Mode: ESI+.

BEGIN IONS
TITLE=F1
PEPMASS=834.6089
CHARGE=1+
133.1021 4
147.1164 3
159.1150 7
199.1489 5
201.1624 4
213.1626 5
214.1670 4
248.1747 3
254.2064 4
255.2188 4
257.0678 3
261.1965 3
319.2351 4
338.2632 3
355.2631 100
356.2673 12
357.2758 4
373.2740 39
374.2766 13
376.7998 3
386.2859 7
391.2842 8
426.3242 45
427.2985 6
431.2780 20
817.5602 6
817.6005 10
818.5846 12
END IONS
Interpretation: Ion formula C48H84NO10+; adduct and structure open. Likely class: Steroids and steroid derivatives. Observed at 236 s.
Peak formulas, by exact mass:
  m/z 133.1021 C10H13+
  m/z 199.1489 C15H19+
  m/z 355.2631 C24H35O2+
  m/z 373.2740 C24H37O3+
  m/z 386.2859 C28H36N+
  m/z 391.2842 C24H39O4+
  m/z 426.3242 C24H44NO5+
  m/z 427.2985 C31H39O+
  m/z 431.2780 C26H39O5+

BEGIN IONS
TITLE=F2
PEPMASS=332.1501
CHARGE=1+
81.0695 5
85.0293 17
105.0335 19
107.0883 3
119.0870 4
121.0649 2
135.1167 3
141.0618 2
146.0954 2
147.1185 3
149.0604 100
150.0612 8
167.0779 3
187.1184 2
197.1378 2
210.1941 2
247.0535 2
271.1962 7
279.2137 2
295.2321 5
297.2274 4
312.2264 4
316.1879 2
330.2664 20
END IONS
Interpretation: Ion formula C18H22NO5+; adduct and structure open. Observed at 223 s.
Peak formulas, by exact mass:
  m/z 81.0695 C6H9+
  m/z 85.0293 C4H5O2+
  m/z 105.0335 C7H5O+
  m/z 149.0604 C9H9O2+ (loss of C9H13NO3)

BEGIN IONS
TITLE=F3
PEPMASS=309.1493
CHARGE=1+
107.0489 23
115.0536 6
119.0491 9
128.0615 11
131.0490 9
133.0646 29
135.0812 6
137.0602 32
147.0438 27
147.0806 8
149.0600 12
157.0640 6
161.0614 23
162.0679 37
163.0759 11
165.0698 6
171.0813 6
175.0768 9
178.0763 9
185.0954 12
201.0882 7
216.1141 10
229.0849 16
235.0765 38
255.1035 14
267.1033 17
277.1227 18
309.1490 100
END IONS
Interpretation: Ion formula C20H21O3+; adduct and structure open. Observed at 244 s.
Peak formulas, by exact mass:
  m/z 107.0489 C7H7O+
  m/z 115.0536 C9H7+ (loss of C11H14O3)
  m/z 119.0491 C8H7O+ (loss of C12H14O2)
  m/z 128.0615 C10H8+•
  m/z 131.0490 C9H7O+ (loss of C11H14O2)
  m/z 133.0646 C9H9O+ (loss of C11H12O2)
  m/z 135.0812 C9H11O+ (loss of C11H10O2)
  m/z 137.0602 C8H9O2+ (loss of C12H12O)
  m/z 147.0438 C9H7O2+ (loss of C11H14O)
  m/z 147.0806 C10H11O+ (loss of C10H10O2)
  m/z 149.0600 C9H9O2+ (loss of C11H12O)
  m/z 162.0679 C10H10O2+•
  m/z 163.0759 C10H11O2+ (loss of C10H10O)
  m/z 165.0698 C13H9+ (loss of C7H12O3)
  m/z 171.0813 C12H11O+ (loss of C8H10O2)
  m/z 216.1141 C14H16O2+•
  m/z 235.0765 C16H11O2+ (loss of C4H10O)
  m/z 267.1033 C17H15O3+ (loss of C3H6)
  m/z 277.1227 C19H17O2+ (loss of CH4O)
  m/z 309.1490 C20H21O3+ (precursor)

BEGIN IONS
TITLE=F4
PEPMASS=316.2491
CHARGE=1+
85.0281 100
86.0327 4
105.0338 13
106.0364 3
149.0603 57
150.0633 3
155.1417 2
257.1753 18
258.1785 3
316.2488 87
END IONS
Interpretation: Ion formula C17H34NO4+; adduct and structure open. Likely class: Fatty Acyls. Observed at 215 s.
Peak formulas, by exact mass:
  m/z 85.0281 C4H5O2+
  m/z 105.0338 C7H5O+
  m/z 149.0603 C9H9O2+ (loss of C8H25NO2)
  m/z 257.1753 C14H25O4+ (loss of C3H9N)
  m/z 316.2488 C17H34NO4+ (precursor)

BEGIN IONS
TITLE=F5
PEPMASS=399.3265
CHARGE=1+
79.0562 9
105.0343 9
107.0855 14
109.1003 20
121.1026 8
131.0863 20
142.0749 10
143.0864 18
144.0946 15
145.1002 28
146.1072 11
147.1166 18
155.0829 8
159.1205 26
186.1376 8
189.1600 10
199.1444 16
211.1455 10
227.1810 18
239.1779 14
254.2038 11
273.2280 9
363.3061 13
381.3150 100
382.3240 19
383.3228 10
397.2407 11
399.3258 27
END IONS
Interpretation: Ion formula C27H43O2+; adduct and structure open. Likely class: Steroids and steroid derivatives. Observed at 241 s.
Peak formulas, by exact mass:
  m/z 105.0343 C7H5O+
  m/z 107.0855 C8H11+
  m/z 131.0863 C10H11+
  m/z 143.0864 C11H11+
  m/z 144.0946 C11H12+•
  m/z 147.1166 C11H15+
  m/z 254.2038 C19H26+•
  m/z 363.3061 C27H39+ (loss of 2 H2O)
  m/z 381.3150 C27H41O+ (loss of H2O)
  m/z 382.3240 C27H42O+•
  m/z 399.3258 C27H43O2+ (precursor)
Candidates, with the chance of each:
  14% Calcitriol, C=C1C(=CC=C2CCCC3(C)C2CCC3C(C)CCCC(C)(C)O)CC(O)CC1O as [M+H-H2O]+
  8% Secalciferol, C=C1CCC(O)CC1=CC=C1CCCC2(C)C1CCC2C(C)CCC(O)C(C)(C)O as [M+H-H2O]+
  7% 9,10-seco-5,7,10(19),22-cholestatetraene-1,3-diol, C=C1C(=CC=C2CCCC3(C)C2CCC3C(C)C=CCC(C)C)CC(O)CC1O as [M+H]+
  6% Tacalcitol, C=C1C(=CC=C2CCCC3(C)C2CCC3C(C)CCC(O)C(C)C)CC(O)CC1O as [M+H-H2O]+
  65% something else

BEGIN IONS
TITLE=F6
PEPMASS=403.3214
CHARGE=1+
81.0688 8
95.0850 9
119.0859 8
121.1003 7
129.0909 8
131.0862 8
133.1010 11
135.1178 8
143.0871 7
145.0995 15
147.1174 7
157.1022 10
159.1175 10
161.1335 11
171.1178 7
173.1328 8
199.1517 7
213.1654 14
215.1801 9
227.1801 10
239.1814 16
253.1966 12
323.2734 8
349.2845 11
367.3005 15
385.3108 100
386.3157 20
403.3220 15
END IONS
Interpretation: Ion formula C26H43O3+; adduct and structure open. Observed at 227 s.
Peak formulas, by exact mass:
  m/z 95.0850 C7H11+
  m/z 119.0859 C9H11+
  m/z 129.0909 C7H13O2+
  m/z 131.0862 C10H11+
  m/z 133.1010 C10H13+
  m/z 135.1178 C10H15+
  m/z 147.1174 C11H15+
  m/z 157.1022 C12H13+
  m/z 159.1175 C12H15+
  m/z 161.1335 C12H17+
  m/z 171.1178 C13H15+
  m/z 173.1328 C13H17+
  m/z 215.1801 C16H23+ (loss of C10H20O3)
  m/z 227.1801 C17H23+ (loss of C9H20O3)
  m/z 323.2734 C24H35+ (loss of C2H8O3)
  m/z 367.3005 C26H39O+ (loss of 2 H2O)
  m/z 385.3108 C26H41O2+ (loss of H2O)
  m/z 403.3220 C26H43O3+ (precursor)

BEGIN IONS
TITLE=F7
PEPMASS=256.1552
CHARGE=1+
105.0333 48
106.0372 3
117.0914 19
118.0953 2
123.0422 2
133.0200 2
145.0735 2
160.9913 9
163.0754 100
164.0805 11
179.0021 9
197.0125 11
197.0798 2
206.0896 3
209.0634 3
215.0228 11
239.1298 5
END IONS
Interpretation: Likely formula C13H18O4 ([M+NH4]+, ion C13H22NO4+). Likely class: Benzene and substituted derivatives. Observed at 213 s.
Peak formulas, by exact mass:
  m/z 105.0333 C7H5O+ (loss of C6H17NO3)
  m/z 117.0914 C6H13O2+ (loss of C7H9NO2)
  m/z 163.0754 C10H11O2+ (loss of C3H11NO2)
Candidates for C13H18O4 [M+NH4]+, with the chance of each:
  28% 1-(2-hydroxypropoxy)propan-2-yl benzoate, CC(O)COCC(C)OC(=O)c1ccccc1
  9% 1-(1-hydroxypropan-2-yloxy)propan-2-yl benzoate, CC(CO)OCC(C)OC(=O)c1ccccc1
  7% 2-(2-hydroxypropoxy)propyl benzoate, CC(O)COC(C)COC(=O)c1ccccc1
  3% 2-(1-hydroxypropan-2-yloxy)propyl benzoate, CC(CO)OC(C)COC(=O)c1ccccc1
  53% something else

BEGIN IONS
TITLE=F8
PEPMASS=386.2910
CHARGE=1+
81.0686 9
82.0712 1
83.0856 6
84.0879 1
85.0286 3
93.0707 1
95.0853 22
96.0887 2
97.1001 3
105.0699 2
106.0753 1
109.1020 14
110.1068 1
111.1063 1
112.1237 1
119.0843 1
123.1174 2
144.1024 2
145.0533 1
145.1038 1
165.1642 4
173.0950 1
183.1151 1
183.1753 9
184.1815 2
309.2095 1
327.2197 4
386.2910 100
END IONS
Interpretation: Ion formula C21H40NO5+; adduct and structure open. Observed at 235 s.
Peak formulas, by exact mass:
  m/z 83.0856 C6H11+
  m/z 85.0286 C4H5O2+
  m/z 93.0707 C7H9+
  m/z 95.0853 C7H11+
  m/z 105.0699 C8H9+
  m/z 109.1020 C8H13+
  m/z 123.1174 C9H15+
  m/z 144.1024 C7H14NO2+
  m/z 165.1642 C12H21+
  m/z 183.1753 C12H23O+
  m/z 386.2910 C21H40NO5+ (precursor)

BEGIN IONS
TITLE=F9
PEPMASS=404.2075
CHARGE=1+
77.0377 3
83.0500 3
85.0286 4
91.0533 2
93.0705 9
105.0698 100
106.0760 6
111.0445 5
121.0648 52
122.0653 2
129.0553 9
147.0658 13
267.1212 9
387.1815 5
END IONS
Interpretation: Likely formula C22H26O6 ([M+NH4]+, ion C22H30NO6+). Observed at 241 s.
Peak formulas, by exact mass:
  m/z 85.0286 C4H5O2+
  m/z 93.0705 C7H9+
  m/z 105.0698 C8H9+
  m/z 111.0445 C6H7O2+
  m/z 121.0648 C8H9O+
  m/z 129.0553 C6H9O3+
  m/z 147.0658 C6H11O4+
  m/z 387.1815 C22H27O6+ (loss of NH3)
Candidates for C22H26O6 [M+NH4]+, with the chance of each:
  47% Cc1ccc(C2OC3COC(c4ccc(C)cc4)OC3C(C(O)CO)O2)cc1
  9% Cc1ccc(C2OCC(C(O)C(O)C3COC(c4ccc(C)cc4)O3)O2)cc1
  4% Cc1ccccc1C1OC2COC(c3ccccc3C)OC2C(C(O)CO)O1
  3% Cc1ccc(C2OCC(C3OC(c4ccc(C)cc4)OC3C(O)CO)O2)cc1
  37% something else

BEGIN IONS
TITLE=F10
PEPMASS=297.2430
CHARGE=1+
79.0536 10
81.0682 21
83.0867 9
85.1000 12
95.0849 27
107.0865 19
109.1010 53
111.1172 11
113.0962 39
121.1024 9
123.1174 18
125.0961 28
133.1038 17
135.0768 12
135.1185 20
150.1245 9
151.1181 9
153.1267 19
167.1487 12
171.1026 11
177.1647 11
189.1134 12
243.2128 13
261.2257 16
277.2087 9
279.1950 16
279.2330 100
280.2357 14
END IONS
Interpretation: Ion formula C18H33O3+; adduct and structure open. Observed at 246 s.
Peak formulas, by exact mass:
  m/z 79.0536 C6H7+
  m/z 95.0849 C7H11+
  m/z 107.0865 C8H11+ (loss of C10H22O3)
  m/z 109.1010 C8H13+ (loss of C10H20O3)
  m/z 111.1172 C8H15+ (loss of C10H18O3)
  m/z 113.0962 C7H13O+ (loss of C11H20O2)
  m/z 121.1024 C9H13+ (loss of C9H20O3)
  m/z 123.1174 C9H15+ (loss of C9H18O3)
  m/z 125.0961 C8H13O+ (loss of C10H20O2)
  m/z 153.1267 C10H17O+ (loss of C8H16O2)
  m/z 171.1026 C9H15O3+ (loss of C9H18)
  m/z 177.1647 C13H21+ (loss of C5H12O3)
  m/z 279.2330 C18H31O2+ (loss of H2O)

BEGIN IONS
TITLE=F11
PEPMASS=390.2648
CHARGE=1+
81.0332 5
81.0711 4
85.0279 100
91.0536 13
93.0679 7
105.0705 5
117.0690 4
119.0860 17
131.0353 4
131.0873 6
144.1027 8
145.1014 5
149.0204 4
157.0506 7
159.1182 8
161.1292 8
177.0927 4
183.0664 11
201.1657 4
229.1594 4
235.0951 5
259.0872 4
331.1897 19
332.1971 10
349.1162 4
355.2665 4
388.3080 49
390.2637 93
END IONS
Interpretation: Ion formula C23H36NO4+; adduct and structure open. Likely class: Fatty Acyls. Observed at 248 s.
Peak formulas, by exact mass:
  m/z 81.0332 C5H5O+
  m/z 85.0279 C4H5O2+
  m/z 91.0536 C7H7+
  m/z 105.0705 C8H9+
  m/z 119.0860 C9H11+
  m/z 144.1027 C7H14NO2+
  m/z 145.1014 C11H13+
  m/z 157.0506 C7H9O4+
  m/z 183.0664 C9H11O4+
  m/z 331.1897 C20H27O4+ (loss of C3H9N)
  m/z 390.2637 C23H36NO4+ (precursor)

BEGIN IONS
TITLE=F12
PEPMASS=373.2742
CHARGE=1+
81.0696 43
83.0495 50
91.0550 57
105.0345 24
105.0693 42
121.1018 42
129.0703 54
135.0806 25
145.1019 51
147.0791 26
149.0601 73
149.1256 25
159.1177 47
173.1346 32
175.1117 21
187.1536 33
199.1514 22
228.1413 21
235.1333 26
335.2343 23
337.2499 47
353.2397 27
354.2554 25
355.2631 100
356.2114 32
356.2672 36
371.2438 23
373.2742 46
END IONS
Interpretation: Ion formula C24H37O3+; adduct and structure open. Observed at 222 s.
Peak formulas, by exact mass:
  m/z 81.0696 C6H9+
  m/z 83.0495 C5H7O+
  m/z 91.0550 C7H7+
  m/z 105.0345 C7H5O+
  m/z 105.0693 C8H9+
  m/z 121.1018 C9H13+
  m/z 129.0703 C10H9+
  m/z 135.0806 C9H11O+
  m/z 145.1019 C11H13+
  m/z 149.0601 C9H9O2+
  m/z 159.1177 C12H15+
  m/z 175.1117 C12H15O+ (loss of C12H22O2)
  m/z 235.1333 C14H19O3+ (loss of C10H18)
  m/z 354.2554 C24H34O2+•
  m/z 355.2631 C24H35O2+ (loss of H2O)
  m/z 373.2742 C24H37O3+ (precursor)

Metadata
Organism or sample type: Homo sapiens
Instrument: maXis
Extract: 90% ethanol
Treatment: antibiotic use: <1 week
Material: stool
Clinical group: rotavirus vaccine non-responder
Cesarean delivery: No
Title: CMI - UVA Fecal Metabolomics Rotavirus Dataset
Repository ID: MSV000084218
